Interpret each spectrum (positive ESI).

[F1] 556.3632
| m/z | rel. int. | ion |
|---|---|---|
| 120.0807 | 69 | C8H10N+ |
| 121.1007 | 6 | C9H13+ |
| 123.0784 | 7 |  |
| 149.0609 | 8 |  |
| 159.1154 | 7 |  |
| 161.1319 | 8 | C12H17+ |
| 165.0592 | 6 |  |
| 166.0863 | 100 | C9H12NO2+ |
| 167.0889 | 8 |  |
| 182.0804 | 7 | C9H12NO3+ |
| 213.1609 | 9 |  |
| 263.1770 | 6 |  |
| 319.2428 | 19 | C24H31+ |
| 337.2509 | 26 | C24H33O+ |
| 338.2556 | 7 |  |
| 502.3300 | 18 | C33H44NO3+ |
| 520.3441 | 15 |  |
| 521.3350 | 7 |  |
Phe-CA, CC(CCC(=O)NC(Cc1ccccc1)C(=O)O)C1CCC2C3C(O)CC4CC(O)CCC4(C)C3CC(O)C12C or a close isomer (C33H49NO6, [M+H]+). Estimated probability 0.92. Retention 5.2 min.
Chance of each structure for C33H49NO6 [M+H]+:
  Phe-CA, CC(CCC(=O)NC(Cc1ccccc1)C(=O)O)C1CCC2C3C(O)CC4CC(O)CCC4(C)C3CC(O)C12C (10%)
  Phe-gMCA, CC(CCC(=O)NC(Cc1ccccc1)C(=O)O)C1CCC2C3C(O)C(O)C4CC(O)CCC4(C)C3CCC12C (in silico) (3%)
  something else (87%)

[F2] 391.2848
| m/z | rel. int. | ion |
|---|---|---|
| 107.0841 | 12 |  |
| 133.1004 | 15 | C10H13+ |
| 145.1019 | 22 | C11H13+ |
| 147.1156 | 16 | C11H15+ |
| 159.1177 | 18 |  |
| 161.1315 | 20 | C12H17+ |
| 171.1163 | 11 | C13H15+ |
| 185.1313 | 12 | C14H17+ |
| 199.1492 | 17 |  |
| 207.1377 | 12 | C13H19O2+ |
| 211.1465 | 10 |  |
| 213.1633 | 31 | C16H21+ |
| 227.1793 | 11 | C17H23+ |
| 245.1534 | 13 | C16H21O2+ |
| 247.1709 | 10 |  |
| 273.1814 | 11 |  |
| 355.2619 | 100 | C24H35O2+ |
| 356.2661 | 21 |  |
[M+H-H2O]+, C24H40O5, CC(CCC(=O)O)C1CCC2C3C(O)CC4CC(O)CCC4(C)C3CC(O)C12C, cholic acid [level 2] The spectrum does not separate it from 1,3,12-Trihydroxycholan-24-oic acid (CC(CCC(=O)O)C1CCC2C3CCC4CC(O)CC(O)C4(C)C3CC(O)C12C). Retention 5.2 min.

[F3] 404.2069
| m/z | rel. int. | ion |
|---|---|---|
| 85.0276 | 2 |  |
| 91.0532 | 6 | C7H7+ |
| 93.0695 | 19 | C7H9+ |
| 94.0762 | 2 |  |
| 103.0536 | 3 |  |
| 105.0695 | 100 | C8H9+ |
| 106.0736 | 7 |  |
| 111.0431 | 5 | C6H7O2+ |
| 119.0530 | 3 |  |
| 121.0644 | 85 | C8H9O+ |
| 122.0689 | 8 |  |
| 129.0545 | 12 | C6H9O3+ |
| 130.0586 | 3 |  |
| 142.0773 | 2 |  |
| 145.1009 | 2 |  |
| 147.0648 | 7 | C6H11O4+ |
| 157.1020 | 2 |  |
| 185.0991 | 2 |  |
Ion C22H30NO6+, likely [M+NH4]+ of C22H26O6; structure open. Estimated probability 0.94. Retention 5.3 min.
Chance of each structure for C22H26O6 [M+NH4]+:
  Cc1ccc(C2OC3COC(c4ccc(C)cc4)OC3C(C(O)CO)O2)cc1 (47%)
  Cc1ccc(C2OCC(C(O)C(O)C3COC(c4ccc(C)cc4)O3)O2)cc1 (9%)
  Cc1ccccc1C1OC2COC(c3ccccc3C)OC2C(C(O)CO)O1 (4%)
  Cc1ccc(C2OCC(C3OC(c4ccc(C)cc4)OC3C(O)CO)O2)cc1 (3%)
  something else (37%)

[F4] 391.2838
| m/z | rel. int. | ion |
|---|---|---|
| 105.0681 | 31 |  |
| 117.0688 | 27 | C9H9+ |
| 121.1017 | 28 | C9H13+ |
| 131.0834 | 32 |  |
| 133.0999 | 29 |  |
| 135.1172 | 31 | C10H15+ |
| 145.1003 | 53 | C11H13+ |
| 147.1166 | 64 | C11H15+ |
| 159.1163 | 71 | C12H15+ |
| 161.1334 | 49 |  |
| 199.1475 | 38 | C15H19+ |
| 201.1638 | 31 | C15H21+ |
| 213.1624 | 36 |  |
| 215.1801 | 49 | C16H23+ |
| 309.2585 | 50 | C23H33+ |
| 327.2686 | 36 | C23H35O+ |
| 337.2532 | 47 | C24H33O+ |
| 355.2636 | 100 | C24H35O2+ |
Ion C24H39O4+, likely [M+H]+ of C24H38O4; structure open. Estimated probability 0.77. Retention 5.5 min.
Chance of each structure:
  CC(CCC(=O)O)C1CCC2C3CC(=O)C4CC(O)CCC4(C)C3CCC12C as [M+H]+ (16%)
  3beta,7beta-Dihydroxychol-5-en-24-oic Acid, CC(CCC(=O)O)C1CCC2C3C(O)C=C4CC(O)CCC4(C)C3CCC12C as [M+H]+ (6%)
  Muricholic acid, CC(CCC(=O)O)C1CCC2C3C(O)C(O)C4CC(O)CCC4(C)C3CCC12C as [M+H-H2O]+ (4%)
  12alpha-hydroxy-3-oxo-5beta-cholan-24-oate, CC(CCC(=O)O)C1CCC2C3CCC4CC(=O)CCC4(C)C3CC(O)C12C as [M+H]+ (4%)
  something else (70%)

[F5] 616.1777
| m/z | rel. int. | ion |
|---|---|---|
| 97.0681 | 2 |  |
| 105.0708 | 3 | C5H10FO+ |
| 109.0625 | 2 |  |
| 138.0896 | 3 |  |
| 161.1348 | 3 |  |
| 173.0447 | 3 |  |
| 203.1091 | 2 | C8H13F2N4+ |
| 227.1686 | 2 |  |
| 357.1802 | 3 |  |
| 475.3231 | 3 |  |
| 498.1549 | 3 | C19H22F2N7O7+ |
| 521.2750 | 2 |  |
| 523.2841 | 2 |  |
| 555.1615 | 6 | C26H22F3N6O5+ |
| 557.1641 | 26 |  |
| 558.1639 | 15 | C25H24F2N6O7+• |
| 614.1832 | 6 |  |
| 616.1769 | 100 | C27H25F3N7O7+ (precursor) |
C27H25F3N7O7+ fits the precursor and fragments; [M+H]+ of C27H24F3N7O7. Structure not assigned. Retention 5.6 min.

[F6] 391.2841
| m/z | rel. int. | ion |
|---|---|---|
| 133.1008 | 10 | C10H13+ |
| 145.1008 | 56 | C11H13+ |
| 147.1165 | 17 | C11H15+ |
| 149.1328 | 20 | C11H17+ |
| 159.1163 | 16 | C12H15+ |
| 161.1324 | 12 | C12H17+ |
| 185.1318 | 10 | C14H17+ |
| 199.1477 | 27 | C15H19+ |
| 201.1634 | 25 | C15H21+ |
| 213.1634 | 20 | C16H21+ |
| 215.1791 | 22 | C16H23+ |
| 227.1792 | 15 | C17H23+ |
| 309.2574 | 100 | C23H33+ |
| 310.2602 | 21 |  |
| 319.2419 | 10 | C24H31+ |
| 337.2525 | 24 | C24H33O+ |
| 355.2628 | 49 | C24H35O2+ |
| 356.2646 | 10 |  |
C24H38O4, seen as [M+H]+. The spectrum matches 12-Ketolithocholic acid, CC(CCC(=O)O)C1CCC2C3CCC4CC(O)CCC4(C)C3CC(=O)C12C (MSI level 2). Isomers are not excluded. Retention 5.6 min.

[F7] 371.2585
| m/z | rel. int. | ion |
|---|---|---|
| 119.0852 | 21 | C9H11+ |
| 133.0998 | 29 |  |
| 145.1010 | 88 | C11H13+ |
| 147.1165 | 100 | C11H15+ |
| 157.1004 | 26 | C12H13+ |
| 159.1152 | 32 |  |
| 171.1169 | 30 | C13H15+ |
| 173.1330 | 20 | C13H17+ |
| 187.1470 | 19 | C14H19+ |
| 197.1330 | 19 | C15H17+ |
| 199.1479 | 39 | C15H19+ |
| 211.1477 | 17 | C16H19+ |
| 213.1644 | 45 | C16H21+ |
| 227.1775 | 21 |  |
| 243.1370 | 26 | C16H19O2+ |
| 307.2416 | 27 | C23H31+ |
| 325.2504 | 39 |  |
| 335.2415 | 23 |  |
The ion is C24H35O3+. May be an in-source fragment. Estimated probability 1.00. Retention 5.7 min.

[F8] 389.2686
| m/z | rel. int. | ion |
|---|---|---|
| 105.0706 | 15 | C8H9+ |
| 107.0856 | 16 | C8H11+ |
| 119.0853 | 19 | C9H11+ |
| 133.1021 | 15 |  |
| 145.1021 | 38 |  |
| 147.1165 | 100 | C11H15+ |
| 159.1164 | 22 | C12H15+ |
| 161.1326 | 29 | C12H17+ |
| 171.1168 | 15 | C13H15+ |
| 197.1311 | 25 |  |
| 199.1480 | 43 | C15H19+ |
| 211.1479 | 31 | C16H19+ |
| 213.1629 | 40 | C16H21+ |
| 307.2429 | 34 | C23H31+ |
| 325.2523 | 88 | C23H33O+ |
| 335.2379 | 19 | C24H31O+ |
| 353.2482 | 33 | C24H33O2+ |
| 371.2552 | 15 |  |
The ion is C24H37O4+. Estimated probability 1.00. Retention 5.7 min.

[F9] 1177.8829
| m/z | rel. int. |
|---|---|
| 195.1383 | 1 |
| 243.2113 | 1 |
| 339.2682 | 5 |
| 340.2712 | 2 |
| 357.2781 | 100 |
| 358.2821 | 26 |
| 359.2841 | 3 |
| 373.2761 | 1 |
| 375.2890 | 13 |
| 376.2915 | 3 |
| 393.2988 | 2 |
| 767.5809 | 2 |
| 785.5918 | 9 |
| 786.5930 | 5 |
Unassigned. Retention 6.0 min.

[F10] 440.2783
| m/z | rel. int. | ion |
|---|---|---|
| 95.0909 | 6 |  |
| 110.0708 | 36 |  |
| 119.0850 | 10 | C9H11+ |
| 120.0778 | 13 |  |
| 135.1159 | 9 | C10H15+ |
| 139.0891 | 6 |  |
| 163.1096 | 10 |  |
| 165.0532 | 10 |  |
| 167.0108 | 7 | C4H8O5P+ |
| 268.2622 | 35 | C17H34NO+ |
| 269.2732 | 9 |  |
| 299.2573 | 100 | C18H35O3+ |
| 300.2614 | 12 |  |
| 301.2653 | 6 |  |
| 365.0617 | 6 |  |
| 379.2134 | 6 |  |
| 394.2476 | 7 |  |
| 437.3697 | 8 |  |
Fragments are those of a lysophosphatidylethanolamine. Mass fits LPE 15:0, C20H42NO7P, as [M+H]+. The spectrum gives chain length, not branching or attachment site. Retention 6.1 min.

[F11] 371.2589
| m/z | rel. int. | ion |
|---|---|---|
| 105.0698 | 17 | C8H9+ |
| 133.1008 | 15 | C10H13+ |
| 135.1154 | 21 |  |
| 149.1305 | 18 |  |
| 159.1167 | 20 | C12H15+ |
| 161.0955 | 31 | C11H13O+ |
| 163.1120 | 38 | C11H15O+ |
| 173.1284 | 22 |  |
| 175.1102 | 21 |  |
| 175.1487 | 34 | C13H19+ |
| 177.1273 | 17 | C12H17O+ |
| 199.1476 | 30 | C15H19+ |
| 217.1576 | 39 | C15H21O+ |
| 235.1693 | 97 | C15H23O2+ |
| 335.1904 | 48 |  |
| 353.1996 | 36 |  |
| 353.2511 | 22 |  |
| 371.2585 | 100 | C24H35O3+ (precursor) |
The ion is C24H35O3+. Estimated probability 0.95. Retention 6.5 min.

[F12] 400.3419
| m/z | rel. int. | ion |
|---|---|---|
| 85.0287 | 44 | C4H5O2+ |
| 86.0324 | 2 |  |
| 95.0863 | 1 |  |
| 103.0754 | 1 |  |
| 109.1012 | 3 | C8H13+ |
| 111.0813 | 1 |  |
| 116.9683 | 1 |  |
| 144.1022 | 17 | C7H14NO2+ |
| 145.1044 | 1 |  |
| 157.1019 | 1 |  |
| 161.1390 | 1 |  |
| 179.1797 | 1 |  |
| 239.2375 | 10 | C16H31O+ |
| 257.2447 | 2 |  |
| 296.2922 | 2 |  |
| 341.2666 | 26 | C20H37O4+ |
| 342.2686 | 3 |  |
| 400.3408 | 100 | C23H46NO4+ (precursor) |
CAR 16:0, C23H45NO4, [M+H]+; acylcarnitine by its class-specific fragments. Retention 6.6 min.

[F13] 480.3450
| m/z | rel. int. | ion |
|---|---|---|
| 86.0955 | 4 | C5H12N+ |
| 104.1069 | 45 | C5H14NO+ |
| 105.1081 | 2 |  |
| 124.9997 | 23 | C2H6O4P+ |
| 126.0036 | 1 |  |
| 127.0090 | 2 |  |
| 137.1376 | 1 |  |
| 150.9975 | 2 |  |
| 166.0637 | 4 |  |
| 181.0265 | 19 | C5H10O5P+ |
| 182.0272 | 1 |  |
| 184.0735 | 100 | C5H15NO4P+ |
| 185.0762 | 6 |  |
| 240.0991 | 20 | C8H19NO5P+ |
| 241.1035 | 3 |  |
| 343.2188 | 1 |  |
| 409.3034 | 1 |  |
| 480.3445 | 43 | C24H51NO6P+ (precursor) |
The ion is C24H51NO6P+. Estimated probability 1.00. Retention 6.7 min.

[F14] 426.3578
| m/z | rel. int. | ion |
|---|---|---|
| 85.0288 | 72 | C4H5O2+ |
| 109.1011 | 7 | C8H13+ |
| 120.0815 | 16 | C8H10N+ |
| 135.1147 | 9 |  |
| 144.1014 | 20 | C7H14NO2+ |
| 149.1319 | 7 | C11H17+ |
| 163.1495 | 4 |  |
| 166.0892 | 5 |  |
| 247.2439 | 5 |  |
| 265.2527 | 15 | C18H33O+ |
| 269.1741 | 4 | C15H25O4+ |
| 283.1883 | 5 |  |
| 311.2171 | 6 |  |
| 324.3222 | 6 |  |
| 337.2062 | 7 |  |
| 364.2883 | 6 |  |
| 367.2841 | 14 | C22H39O4+ |
| 426.3557 | 100 | C25H48NO4+ (precursor) |
Lipid: CAR 18:1 (C25H47NO4, [M+H]+). Double-bond position and branching are not determined. Retention 6.8 min.

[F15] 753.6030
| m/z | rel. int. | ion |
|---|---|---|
| 121.1027 | 6 |  |
| 149.1318 | 14 | C11H17+ |
| 151.1109 | 6 | C10H15O+ |
| 163.1465 | 8 |  |
| 195.1370 | 9 | C12H19O2+ |
| 223.1662 | 6 |  |
| 235.1666 | 7 |  |
| 245.2263 | 7 | C18H29+ |
| 249.1846 | 12 | C16H25O2+ |
| 263.2021 | 13 |  |
| 277.2135 | 5 |  |
| 323.2730 | 11 | C24H35+ |
| 341.2841 | 13 | C24H37O+ |
| 342.2846 | 8 |  |
| 359.2949 | 100 | C24H39O2+ |
| 360.2951 | 33 |  |
| 361.2957 | 6 |  |
| 454.2943 | 5 |  |
The ion is C48H81O6+. Estimated probability 1.00. Retention 6.9 min.

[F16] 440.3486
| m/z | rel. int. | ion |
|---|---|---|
| 95.0846 | 7 | C7H11+ |
| 102.0906 | 8 | C5H12NO+ |
| 107.0867 | 4 |  |
| 109.0989 | 4 |  |
| 113.0702 | 47 | C5H9N2O+ |
| 114.0538 | 11 | C5H8NO2+ |
| 115.0868 | 8 | C5H11N2O+ |
| 121.1008 | 10 | C9H13+ |
| 135.1154 | 7 |  |
| 159.0761 | 100 | C6H11N2O3+ |
| 247.2405 | 8 | C18H31+ |
| 265.2532 | 16 | C18H33O+ |
| 283.2638 | 44 | C18H35O2+ |
| 284.2650 | 5 |  |
| 300.2909 | 10 |  |
| 340.3198 | 52 | C21H42NO2+ |
| 341.3246 | 12 |  |
| 423.3211 | 5 | C24H43N2O4+ |
Ion C24H46N3O4+, likely [M+H]+ of C24H45N3O4; structure open. Class: Carboxylic acids and derivatives. Estimated probability 0.79. Retention 7.0 min.

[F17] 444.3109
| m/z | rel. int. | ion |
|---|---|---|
| 91.0532 | 4 | C7H7+ |
| 95.0862 | 4 | C7H11+ |
| 119.0488 | 9 | C8H7O+ |
| 123.0443 | 10 | C7H7O2+ |
| 136.0759 | 100 | C8H10NO+ |
| 136.1190 | 2 |  |
| 137.0778 | 5 |  |
| 147.0432 | 19 | C9H7O2+ |
| 148.0465 | 3 |  |
| 149.1310 | 2 |  |
| 165.0538 | 60 | C9H9O3+ |
| 165.0901 | 2 |  |
| 166.0579 | 3 |  |
| 182.0806 | 25 | C9H12NO3+ |
| 277.2243 | 2 |  |
| 325.7650 | 2 |  |
| 355.1801 | 2 |  |
| 371.1913 | 4 |  |
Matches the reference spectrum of FA 18:2 amide of tyrosine: C27H41NO4, ion [M+H]+. Double-bond position and branching are not determined. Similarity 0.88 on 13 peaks. Retention 7.3 min.

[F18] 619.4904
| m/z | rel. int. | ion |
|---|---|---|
| 321.2396 | 100 | C18H34NaO3+ |
| 322.2424 | 19 |  |
| 323.2449 | 2 |  |
| 331.9553 | 1 |  |
| 393.9683 | 3 |  |
| 413.9788 | 2 |  |
| 415.9715 | 2 |  |
| 455.9889 | 2 |  |
| 475.9929 | 3 |  |
| 477.9908 | 5 |  |
| 540.0061 | 13 |  |
| 558.0173 | 5 |  |
The ion is C36H68NaO6+. Estimated probability 0.90. Retention 7.3 min.

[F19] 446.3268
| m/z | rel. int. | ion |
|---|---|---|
| 91.0542 | 4 | C7H7+ |
| 95.0854 | 2 |  |
| 119.0492 | 7 | C8H7O+ |
| 121.1002 | 2 |  |
| 123.0444 | 14 | C7H7O2+ |
| 136.0752 | 100 | C8H10NO+ |
| 137.0785 | 5 |  |
| 147.0441 | 14 | C9H7O2+ |
| 150.0682 | 2 |  |
| 151.0747 | 15 | C9H11O2+ |
| 152.0819 | 2 |  |
| 165.0545 | 75 | C9H9O3+ |
| 166.0586 | 7 |  |
| 182.0809 | 30 | C9H12NO3+ |
| 183.0810 | 2 |  |
| 191.1062 | 7 | C12H15O2+ |
| 265.2539 | 2 |  |
| 430.3415 | 6 |  |
The ion is C27H44NO4+. Estimated probability 1.00. Retention 7.6 min.

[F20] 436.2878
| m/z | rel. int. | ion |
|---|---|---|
| 91.0547 | 24 | C7H7+ |
| 104.0523 | 52 | C4H10NS+ |
| 105.0697 | 32 | C8H9+ |
| 107.0851 | 18 | C8H11+ |
| 119.0853 | 53 | C9H11+ |
| 131.0851 | 17 | C10H11+ |
| 133.0316 | 100 | C5H9O2S+ |
| 133.1023 | 21 |  |
| 147.1173 | 17 | C11H15+ |
| 150.0585 | 64 | C5H12NO2S+ |
| 157.1000 | 17 | C12H13+ |
| 171.1157 | 27 | C13H15+ |
| 185.1312 | 26 | C14H17+ |
| 189.1616 | 16 |  |
| 203.1803 | 36 |  |
| 269.2263 | 19 | C20H29+ |
| 287.2387 | 17 | C17H35OS+ |
| 388.2875 | 24 |  |
Ion C25H42NO3S+, likely [M+H]+ of C25H41NO3S; structure open. Class: Carboxylic acids and derivatives. Estimated probability 0.99. Retention 7.6 min.

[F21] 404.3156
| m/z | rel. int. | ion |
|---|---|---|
| 91.0541 | 69 | C7H7+ |
| 105.0698 | 75 | C8H9+ |
| 107.0854 | 47 | C8H11+ |
| 117.0681 | 35 |  |
| 118.0859 | 61 | C5H12NO2+ |
| 119.0860 | 100 | C9H11+ |
| 131.0869 | 59 |  |
| 133.1011 | 70 | C10H13+ |
| 143.0840 | 63 |  |
| 145.1009 | 65 | C11H13+ |
| 147.1169 | 80 | C11H15+ |
| 157.1006 | 52 | C12H13+ |
| 159.1167 | 35 | C12H15+ |
| 171.1160 | 46 | C13H15+ |
| 175.1494 | 42 |  |
| 185.1320 | 72 | C14H17+ |
| 203.1795 | 71 | C15H23+ |
| 269.2247 | 46 | C20H29+ |
Ion C25H42NO3+, likely [M+H]+ of C25H41NO3; structure open. Estimated probability 0.97. Retention 7.7 min.

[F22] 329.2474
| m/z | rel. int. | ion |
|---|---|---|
| 91.0550 | 52 | C7H7+ |
| 93.0702 | 31 | C7H9+ |
| 105.0701 | 51 | C8H9+ |
| 107.0856 | 38 | C8H11+ |
| 117.0713 | 43 |  |
| 119.0843 | 62 |  |
| 121.1003 | 44 | C9H13+ |
| 129.0694 | 35 | C10H9+ |
| 131.0844 | 100 | C10H11+ |
| 133.1018 | 55 | C10H13+ |
| 143.0856 | 28 | C11H11+ |
| 145.1009 | 88 | C11H13+ |
| 147.1170 | 45 | C11H15+ |
| 159.1171 | 43 | C12H15+ |
| 161.1324 | 31 | C12H17+ |
| 171.1178 | 34 |  |
| 173.1324 | 43 | C13H17+ |
| 329.2457 | 53 | C22H33O2+ (precursor) |
The ion is C22H33O2+. Estimated probability 1.00. Retention 7.8 min.

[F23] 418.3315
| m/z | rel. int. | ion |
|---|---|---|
| 86.0965 | 66 | C5H12N+ |
| 91.0551 | 43 |  |
| 105.0691 | 48 | C8H9+ |
| 117.0692 | 31 | C9H9+ |
| 119.0854 | 67 | C9H11+ |
| 121.1007 | 31 | C9H13+ |
| 131.0851 | 38 | C10H11+ |
| 132.1017 | 100 | C6H14NO2+ |
| 133.1011 | 75 | C10H13+ |
| 145.1014 | 27 | C11H13+ |
| 147.1160 | 40 | C11H15+ |
| 171.1162 | 37 | C13H15+ |
| 185.1313 | 44 | C14H17+ |
| 189.1645 | 32 | C14H21+ |
| 203.1801 | 40 | C15H23+ |
| 269.2268 | 32 | C20H29+ |
| 287.2363 | 38 | C20H31O+ |
| 416.3128 | 29 |  |
FA 20:4 amide of leucine, C26H43NO3, [M+H]+ (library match). The chain is known only by its carbons and double bonds. Retention 7.9 min.

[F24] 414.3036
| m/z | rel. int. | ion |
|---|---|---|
| 93.0702 | 3 | C7H9+ |
| 95.0825 | 4 |  |
| 102.0550 | 10 | C4H8NO2+ |
| 104.0532 | 72 | C4H10NS+ |
| 106.0505 | 4 | C3H8NO3+ |
| 120.0795 | 3 |  |
| 121.1011 | 9 | C9H13+ |
| 133.0319 | 100 | C5H9O2S+ |
| 134.0365 | 3 |  |
| 135.0291 | 4 |  |
| 135.1159 | 11 | C10H15+ |
| 149.1328 | 5 | C11H17+ |
| 150.0584 | 78 | C5H12NO2S+ |
| 152.0548 | 6 |  |
| 320.2953 | 17 | C21H38NO+ |
| 321.3049 | 4 |  |
| 366.2990 | 60 | C22H40NO3+ |
| 367.3086 | 10 |  |
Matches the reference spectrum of FA 18:1 amide of methionine: C23H43NO3S, ion [M+H]+. Retention 8.0 min.

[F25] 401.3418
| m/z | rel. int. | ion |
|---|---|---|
| 97.0650 | 49 | C6H9O+ |
| 109.0651 | 100 | C7H9O+ |
| 116.9698 | 15 |  |
| 121.1006 | 15 | C9H13+ |
| 123.0796 | 26 | C8H11O+ |
| 133.9756 | 18 |  |
| 157.1003 | 21 | C12H13+ |
| 159.1169 | 16 | C12H15+ |
| 161.1338 | 17 |  |
| 163.1110 | 19 | C11H15O+ |
| 171.1131 | 16 |  |
| 177.1653 | 15 |  |
| 197.1341 | 27 |  |
| 254.2003 | 15 |  |
| 281.2258 | 18 |  |
| 299.2350 | 18 |  |
| 383.3330 | 36 |  |
| 401.3387 | 43 | C27H45O2+ (precursor) |
The ion is C27H45O2+. Class: Steroids and steroid derivatives. Estimated probability 0.98. Retention 8.1 min.
Chance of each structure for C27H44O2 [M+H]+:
  alfacalcidol, C=C1C(=CC=C2CCCC3(C)C2CCC3C(C)CCCC(C)C)CC(O)CC1O (17%)
  7-alpha-hydroxy-4-cholesten-3-one, CC(C)CCCC(C)C1CCC2C3C(O)CC4=CC(=O)CCC4(C)C3CCC12C (12%)
  CCC(CCC(C)(C)O)C1CCC2C3CCC4=CC(=O)CCC4(C)C3CCC12C (6%)
  CC(C)CCCC(C)C1CCC2C3CC(O)C4=CC(=O)CCC4(C)C3CCC12C (4%)
  something else (61%)

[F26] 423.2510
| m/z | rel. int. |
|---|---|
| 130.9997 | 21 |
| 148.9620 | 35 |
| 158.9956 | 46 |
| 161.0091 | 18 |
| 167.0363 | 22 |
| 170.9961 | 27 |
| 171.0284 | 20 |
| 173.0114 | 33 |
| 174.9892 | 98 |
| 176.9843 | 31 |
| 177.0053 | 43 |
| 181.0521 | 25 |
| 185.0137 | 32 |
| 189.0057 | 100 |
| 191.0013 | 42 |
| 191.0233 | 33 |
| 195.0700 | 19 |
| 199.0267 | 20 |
Not annotated. Retention 8.8 min.

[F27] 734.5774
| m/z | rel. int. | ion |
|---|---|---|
| 117.0927 | 6 |  |
| 252.2743 | 9 |  |
| 264.2699 | 28 |  |
| 265.2496 | 12 |  |
| 272.2594 | 10 |  |
| 282.2781 | 57 | C18H36NO+ |
| 283.2803 | 18 |  |
| 300.2877 | 29 |  |
| 314.2721 | 6 |  |
| 318.3009 | 5 | C18H40NO3+ |
| 536.5033 | 21 | C34H66NO3+ |
| 537.5119 | 18 |  |
| 538.5215 | 10 |  |
| 554.5147 | 100 | C34H68NO4+ |
| 555.5193 | 50 |  |
| 556.5368 | 8 |  |
| 572.5217 | 42 | C34H70NO5+ |
| 573.5264 | 9 |  |
Ion C40H80NO10+, likely [M+H]+ of C40H79NO10; structure open. Estimated probability 0.97. Retention 9.2 min.

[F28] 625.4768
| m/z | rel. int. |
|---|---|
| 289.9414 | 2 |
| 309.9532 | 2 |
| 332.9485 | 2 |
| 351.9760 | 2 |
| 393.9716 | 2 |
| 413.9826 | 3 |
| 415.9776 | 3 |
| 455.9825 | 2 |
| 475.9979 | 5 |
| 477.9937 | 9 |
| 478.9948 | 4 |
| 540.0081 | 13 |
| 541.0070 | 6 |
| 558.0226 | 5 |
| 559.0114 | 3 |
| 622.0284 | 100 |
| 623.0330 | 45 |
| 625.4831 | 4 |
Unknown. Retention 9.9 min.

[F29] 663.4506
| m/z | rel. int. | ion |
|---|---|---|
| 136.0591 | 6 |  |
| 162.0542 | 4 |  |
| 314.0935 | 3 |  |
| 325.1493 | 3 |  |
| 328.1000 | 3 |  |
| 383.1505 | 7 |  |
| 439.2025 | 26 | C26H32O4P+ |
| 440.2119 | 5 |  |
| 495.2661 | 100 | C30H40O4P+ |
| 496.2670 | 17 |  |
| 497.2874 | 3 |  |
| 551.3273 | 58 | C34H48O4P+ |
| 552.3348 | 20 | C34H49O4P+• |
| 553.3339 | 5 |  |
| 607.3903 | 29 | C38H56O4P+ |
| 608.3923 | 8 |  |
| 609.3967 | 7 |  |
| 663.4482 | 10 | C42H64O4P+ (precursor) |
[M+H]+ of Tris(2,4-di-tert-butylphenyl)phosphate (C42H63O4P); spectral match. CC(C)(C)c1cc(C(C)(C)C)ccc1OP(=O)(Oc1ccc(C(C)(C)C)cc1C(C)(C)C)Oc1ccc(C(C)(C)C)cc1C(C)(C)C. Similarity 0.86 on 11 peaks. Retention 10.7 min.

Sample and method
Organism or sample type: Mus musculus
Mass spectrometer: impact
Sample metadata: extract: methanol-water (1:1); health: healthy; material: caecum tissue; method: C18 RP-UHPLC, Bruker Maxis Impact, positive ESI
Project: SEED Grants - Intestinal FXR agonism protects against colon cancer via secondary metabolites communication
